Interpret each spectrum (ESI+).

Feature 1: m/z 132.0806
strong (>30%): 91.054 [C7H7+ (C2H3N lost)] 132.081 [C9H10N+ (precursor)]
medium (5-30%): 86.096 88.023 109.065
weak (<5%): 79.018 86.060 88.004 95.049 97.028 117.057 119.060 122.019
Which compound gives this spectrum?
The ion is C9H10N+. Class: Benzene and substituted derivatives. Confidence 0.99. It comes off at 3.3 min.

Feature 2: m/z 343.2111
strong (>30%): 139.002 157.013 [C6H5O5+ (C12H26O lost)]
medium (5-30%): 80.948 163.075 [C10H11O2+ (C8H20O4 lost)] 175.023 [C6H7O6+ (C12H24 lost)] 184.073
weak (<5%): 90.977 105.033 111.008 185.997 213.077 264.267 268.056 315.105
What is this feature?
C18H31O6+; most likely C18H30O6 as [M+H]+. No structure assigned. Confidence 0.95. It comes off at 6.2 min.

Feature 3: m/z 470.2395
strong (>30%): 406.242 [C18H33N5NaO4+ (CH4OS lost)] 470.242 [C19H37N5NaO5S+ (precursor)]
medium (5-30%): 278.183
weak (<5%): 86.060 86.096 101.071 110.071 115.087 127.087 129.102 155.082 167.082 171.076 173.092 180.077 191.115 211.144 226.119 236.137 293.157 323.154 336.163 350.180 361.220 379.220 389.216
Identity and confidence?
C19H37N5NaO5S+; most likely C19H37N5O5S as [M+Na]+. No structure assigned. Class: Polypeptides. Confidence 0.91. It comes off at 1.7 min.

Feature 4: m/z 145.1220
strong (>30%): 109.101 [C8H13+ (2 H2O lost)]
medium (5-30%): 81.070 [C6H9+ (C2H8O2 lost)] 100.112 121.966 122.019
weak (<5%): 81.014 84.960 90.020 99.044 100.076 107.085 127.112
Best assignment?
C8H17O2+; most likely C8H16O2 as [M+H]+. No structure assigned. Class: Organooxygen compounds. Confidence 0.95. It comes off at 2.2 min.

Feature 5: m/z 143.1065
strong (>30%): 79.018 85.065 [C5H9O+ (C3H6O lost)]
medium (5-30%): 88.023
weak (<5%): 79.054 81.070 83.086 [C6H11+ (C2H4O2 lost)] 97.065 97.101 [C7H13+ (CH2O2 lost)] 98.060 100.112 107.085 120.023 125.096 [C8H13O+ (H2O lost)] 143.106 [C8H15O2+ (precursor)]
Identity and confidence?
The ion is C8H15O2+. Confidence 1.00. It comes off at 2.0 min.
Candidates for C8H14O2 [M+H]+, with the chance of each: 0.07 6-Methylheptan-2,4-dione, CC(=O)CC(=O)CC(C)C | 0.04 4-methylheptane-2,6-dione, CC(=O)CC(C)CC(C)=O | 0.89 other

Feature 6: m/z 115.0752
strong (>30%): 97.065 [C6H9O+ (H2O lost)]
medium (5-30%): 79.054 [C6H7+ (2 H2O lost)] 115.075 [C6H11O2+ (precursor)]
weak (<5%): 87.044
What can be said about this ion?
C6H11O2+; most likely C6H10O2 as [M+H]+. No structure assigned. Confidence 0.95. It comes off at 0.7 min.
Candidates for C6H10O2 [M+H]+, with the chance of each: 0.19 3-hexenoic acid, CCC=CCC(=O)O | 0.06 5-Hexanolide, CC1CCCC(=O)O1 | 0.06 Hexane-2,5-dione, CC(=O)CCC(C)=O | 0.05 4-Methyl-2-pentenoic acid, CC(C)C=CC(=O)O | 0.04 Cyclopentanecarboxylic acid, O=C(O)C1CCCC1 | 0.60 other

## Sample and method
Organism: Homo sapiens
Acquired on: Q Exactive
This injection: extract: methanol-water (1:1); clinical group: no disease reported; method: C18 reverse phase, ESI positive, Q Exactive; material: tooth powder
Data set: phase2 1000 teeth
